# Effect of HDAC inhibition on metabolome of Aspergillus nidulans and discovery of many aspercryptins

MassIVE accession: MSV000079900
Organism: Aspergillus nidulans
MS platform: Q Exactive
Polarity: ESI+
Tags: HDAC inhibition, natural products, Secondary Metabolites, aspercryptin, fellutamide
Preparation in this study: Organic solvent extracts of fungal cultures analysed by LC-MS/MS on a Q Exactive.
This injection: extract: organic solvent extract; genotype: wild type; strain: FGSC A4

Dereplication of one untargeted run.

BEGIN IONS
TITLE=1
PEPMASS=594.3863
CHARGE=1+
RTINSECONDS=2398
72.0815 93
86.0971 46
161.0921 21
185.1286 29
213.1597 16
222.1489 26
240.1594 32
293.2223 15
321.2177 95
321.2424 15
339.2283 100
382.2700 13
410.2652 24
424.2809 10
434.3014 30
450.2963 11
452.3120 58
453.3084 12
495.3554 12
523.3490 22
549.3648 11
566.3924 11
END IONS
Ion C30H52N5O7+, likely [M+H]+ of C30H51N5O7; structure open. Likely class: Peptidomimetics.
Annotated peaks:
566.3924 C29H52N5O6+ (CO lost)
549.3648 C29H49N4O6+ (CH3NO lost)
523.3490 C27H47N4O6+ (C3H5NO lost)
495.3554 C26H47N4O5+ (C4H5NO2 lost)
453.3084 C23H41N4O5+ (C7H11NO2 lost)
452.3120 C24H42N3O5+ (C6H10N2O2 lost)
450.2963 C24H40N3O5+ (C6H12N2O2 lost)
434.3014 C24H40N3O4+ (C6H12N2O3 lost)
424.2809 C22H38N3O5+ (C8H14N2O2 lost)
410.2652 C21H36N3O5+ (C9H16N2O2 lost)
382.2700 C20H36N3O4+
339.2283 C18H31N2O4+
321.2424 C20H33O3+
321.2177 C18H29N2O3+
293.2223 C17H29N2O2+
240.1594 C13H22NO3+
222.1489 C13H20NO2+
213.1597 C11H21N2O2+
185.1286 C9H17N2O2+
161.0921 C6H13N2O3+
86.0971 C5H12N+
72.0815 C4H10N+
Ranked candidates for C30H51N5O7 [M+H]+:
CCCCCC=CCC1CC(=O)NCC(=O)NC(C(C)C)C(=O)NC(CC(C)C)C(=O)NC(C)C(=O)NC(C)C(=O)O1 (in silico), p=0.12
none of these, p=0.88

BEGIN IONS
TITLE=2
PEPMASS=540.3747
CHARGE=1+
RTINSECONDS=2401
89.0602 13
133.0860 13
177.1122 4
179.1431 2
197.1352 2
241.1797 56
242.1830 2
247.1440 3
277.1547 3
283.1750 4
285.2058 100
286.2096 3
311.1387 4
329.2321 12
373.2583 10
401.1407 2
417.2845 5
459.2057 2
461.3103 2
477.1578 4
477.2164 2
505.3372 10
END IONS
Ion C26H54NO10+, likely [M+NH4]+ of C26H50O10; structure open.
Annotated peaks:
505.3372 C26H49O9+ (H2O + NH3 lost)
285.2058 C16H29O4+
283.1750 C12H27O7+
241.1797 C14H25O3+
133.0860 C6H13O3+
89.0602 C4H9O2+

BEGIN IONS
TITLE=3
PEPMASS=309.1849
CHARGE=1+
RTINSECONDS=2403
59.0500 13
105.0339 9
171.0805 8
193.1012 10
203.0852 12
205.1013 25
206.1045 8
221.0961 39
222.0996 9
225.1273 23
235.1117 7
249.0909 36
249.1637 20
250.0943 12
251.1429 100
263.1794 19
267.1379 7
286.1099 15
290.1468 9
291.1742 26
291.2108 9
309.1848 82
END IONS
The ion is C21H25O2+.
Annotated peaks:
309.1848 precursor
291.1742 C21H23O+ (H2O lost)
267.1379 C18H19O2+ (C3H6 lost)
263.1794 C20H23+ (CH2O2 lost)
251.1429 C18H19O+ (C3H6O lost)
249.1637 C19H21+ (C2H4O2 lost)
235.1117 C17H15O+ (C4H10O lost)
225.1273 C16H17O+ (C5H8O lost)
221.0961 C16H13O+ (C5H12O lost)
205.1013 C16H13+ (C5H12O2 lost)
193.1012 C15H13+ (C6H12O2 lost)
171.0805 C12H11O+ (C9H14O lost)
105.0339 C7H5O+
59.0500 C3H7O+

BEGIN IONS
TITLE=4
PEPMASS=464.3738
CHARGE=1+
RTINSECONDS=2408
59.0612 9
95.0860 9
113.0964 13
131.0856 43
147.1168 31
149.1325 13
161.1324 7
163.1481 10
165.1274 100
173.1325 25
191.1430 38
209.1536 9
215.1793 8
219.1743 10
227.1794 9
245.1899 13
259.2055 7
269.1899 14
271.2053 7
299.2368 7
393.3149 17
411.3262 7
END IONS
The ion is C28H50NO4+.
Annotated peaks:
411.3262 C28H43O2+ (2 H2O + NH3 lost)
393.3149 C28H41O+ (H9NO3 lost)
259.2055 C18H27O+
245.1899 C17H25O+
227.1794 C17H23+
219.1743 C15H23O+
215.1793 C16H23+
209.1536 C13H21O2+
191.1430 C13H19O+
173.1325 C13H17+
165.1274 C11H17O+
163.1481 C12H19+
161.1324 C12H17+
149.1325 C11H17+
147.1168 C11H15+
131.0856 C10H11+
113.0964 C7H13O+
95.0860 C7H11+

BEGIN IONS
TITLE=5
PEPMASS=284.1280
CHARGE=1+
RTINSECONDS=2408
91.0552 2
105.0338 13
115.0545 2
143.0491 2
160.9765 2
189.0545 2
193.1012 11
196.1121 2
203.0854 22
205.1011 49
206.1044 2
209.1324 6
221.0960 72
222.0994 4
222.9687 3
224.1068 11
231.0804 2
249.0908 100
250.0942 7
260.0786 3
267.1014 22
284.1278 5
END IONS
The ion is C17H18NO3+.
Annotated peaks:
284.1278 precursor
267.1014 C17H15O3+ (NH3 lost)
249.0908 C17H13O2+ (H2O + NH3 lost)
224.1068 C15H14NO+ (C2H4O2 lost)
221.0960 C16H13O+ (CH5NO2 lost)
209.1324 C16H17+ (CHNO3 lost)
205.1011 C16H13+ (CH5NO3 lost)
203.0854 C16H11+ (CH7NO3 lost)
193.1012 C15H13+ (C2H5NO3 lost)
105.0338 C7H5O+ (C10H13NO2 lost)

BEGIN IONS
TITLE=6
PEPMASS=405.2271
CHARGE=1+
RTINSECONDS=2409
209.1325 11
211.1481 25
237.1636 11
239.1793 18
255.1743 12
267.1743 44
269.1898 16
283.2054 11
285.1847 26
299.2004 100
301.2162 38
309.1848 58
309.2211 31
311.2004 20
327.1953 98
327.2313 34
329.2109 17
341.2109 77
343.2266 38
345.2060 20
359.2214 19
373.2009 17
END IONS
The ion is C23H33O6+.
Annotated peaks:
373.2009 C22H29O5+ (CH4O lost)
359.2214 C22H31O4+ (CH2O2 lost)
345.2060 C21H29O4+ (C2H4O2 lost)
343.2266 C22H31O3+ (CH2O3 lost)
341.2109 C22H29O3+ (CH2O2 + H2O lost)
329.2109 C21H29O3+ (C2H4O3 lost)
327.1953 C21H27O3+ (C2H6O3 lost)
311.2004 C21H27O2+ (C2H6O4 lost)
309.2211 C22H29O+ (CH4O5 lost)
309.1848 C21H25O2+ (C2H8O4 lost)
301.2162 C20H29O2+ (C3H4O4 lost)
299.2004 C20H27O2+ (C3H6O4 lost)
285.1847 C19H25O2+ (C4H8O4 lost)
283.2054 C20H27O+ (C3H6O5 lost)
269.1898 C19H25O+ (C4H8O5 lost)
267.1743 C19H23O+ (C4H10O5 lost)
255.1743 C18H23O+ (C5H10O5 lost)
239.1793 C18H23+ (C5H10O6 lost)
237.1636 C18H21+ (C5H12O6 lost)
211.1481 C16H19+ (C7H14O6 lost)
209.1325 C16H17+ (C7H16O6 lost)

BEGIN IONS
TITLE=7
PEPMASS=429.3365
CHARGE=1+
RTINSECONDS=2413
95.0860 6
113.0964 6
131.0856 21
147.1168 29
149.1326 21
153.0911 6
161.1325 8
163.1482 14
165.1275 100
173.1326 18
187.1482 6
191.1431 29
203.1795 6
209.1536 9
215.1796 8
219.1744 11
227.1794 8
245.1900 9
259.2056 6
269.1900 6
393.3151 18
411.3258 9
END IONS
The ion is C28H45O3+.
Annotated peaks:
411.3258 C28H43O2+ (H2O lost)
393.3151 C28H41O+ (2 H2O lost)
269.1900 C19H25O+ (C9H20O2 lost)
259.2056 C18H27O+ (C10H18O2 lost)
245.1900 C17H25O+ (C11H20O2 lost)
227.1794 C17H23+
219.1744 C15H23O+
215.1796 C16H23+
209.1536 C13H21O2+
203.1795 C15H23+
191.1431 C13H19O+
187.1482 C14H19+
173.1326 C13H17+
165.1275 C11H17O+
163.1482 C12H19+
161.1325 C12H17+
153.0911 C9H13O2+
149.1326 C11H17+
147.1168 C11H15+
131.0856 C10H11+
113.0964 C7H13O+
95.0860 C7H11+

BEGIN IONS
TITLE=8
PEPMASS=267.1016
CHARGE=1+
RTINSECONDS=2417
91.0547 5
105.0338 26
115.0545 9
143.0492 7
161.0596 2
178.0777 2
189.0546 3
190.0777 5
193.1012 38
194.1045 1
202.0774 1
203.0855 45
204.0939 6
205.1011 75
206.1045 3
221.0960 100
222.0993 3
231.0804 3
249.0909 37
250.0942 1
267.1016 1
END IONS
The ion is C17H15O3+. Likely class: Dihydrofurans.
Annotated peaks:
267.1016 precursor
249.0909 C17H13O2+ (H2O lost)
221.0960 C16H13O+ (CH2O2 lost)
205.1011 C16H13+ (CH2O3 lost)
203.0855 C16H11+ (CH2O2 + H2O lost)
193.1012 C15H13+ (C2H2O3 lost)
143.0492 C10H7O+ (C7H8O2 lost)
115.0545 C9H7+ (C8H8O3 lost)
105.0338 C7H5O+ (C10H10O2 lost)
91.0547 C7H7+ (C10H8O3 lost)
